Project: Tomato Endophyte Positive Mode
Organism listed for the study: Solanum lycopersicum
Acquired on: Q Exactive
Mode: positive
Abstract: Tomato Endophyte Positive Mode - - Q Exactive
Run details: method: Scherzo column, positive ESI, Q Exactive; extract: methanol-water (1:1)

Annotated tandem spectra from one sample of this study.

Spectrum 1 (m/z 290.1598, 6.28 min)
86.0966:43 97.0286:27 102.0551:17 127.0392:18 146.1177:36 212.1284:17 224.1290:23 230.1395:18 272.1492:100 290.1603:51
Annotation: Main product ions: 272.1492 C13H22NO5+, 146.1177 C7H16NO2+, 97.0286 C5H5O2+, 86.0966 C5H12N+. Best ion formula, uncertain: C13H24NO6+. Confidence 0.56.

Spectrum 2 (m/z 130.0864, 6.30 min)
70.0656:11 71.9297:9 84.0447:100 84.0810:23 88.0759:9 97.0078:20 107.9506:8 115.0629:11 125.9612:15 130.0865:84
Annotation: Fragments: 84.0810 C5H10N+, 84.0447 C4H6NO+, 70.0656 C4H8N+. Composition C6H12NO2+; not identified further. Confidence 1.00.

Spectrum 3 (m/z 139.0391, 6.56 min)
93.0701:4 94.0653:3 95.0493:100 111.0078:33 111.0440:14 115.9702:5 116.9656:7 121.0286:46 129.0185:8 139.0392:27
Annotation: Assigned ions: 121.0286 C7H5O2+, 111.0440 C6H7O2+, 111.0078 C5H3O3+, 95.0493 C6H7O+. Likely formula C7H6O3 ([M+H]+, ion C7H7O3+). Confidence 0.93.
Ranked candidates: 4-Hydroxybenzoic acid, O=C(O)c1ccc(O)cc1 as [M+H]+ 0.15; 3-hydroxybenzoic acid, O=C(O)c1cccc(O)c1 as [M+H]+ 0.12; 4,5-dihydroxycyclohexa-1,3-diene-1-carboxylic acid, O=C(O)C1=CC=C(O)C(O)C1 as [M+H-H2O]+ 0.03; not listed 0.70

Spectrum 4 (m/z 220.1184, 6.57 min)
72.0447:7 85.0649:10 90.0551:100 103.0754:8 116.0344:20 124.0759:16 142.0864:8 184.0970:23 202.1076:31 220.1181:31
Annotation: Fragments: 202.1076 C9H16NO4+, 184.0970 C9H14NO3+, 116.0344 C4H6NO3+, 90.0551 C3H8NO2+. [M+H]+, C9H17NO5, CC(C)(CO)C(O)C(=O)NCCC(=O)O, pantothenic acid [level 2]. Compound class: Organic oxygen compounds > Organooxygen compounds.

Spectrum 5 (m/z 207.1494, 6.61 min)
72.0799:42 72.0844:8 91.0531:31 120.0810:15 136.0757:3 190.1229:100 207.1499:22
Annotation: Composition C12H19N2O+; not identified further. This ion alone may not settle the call. Confidence 0.98.
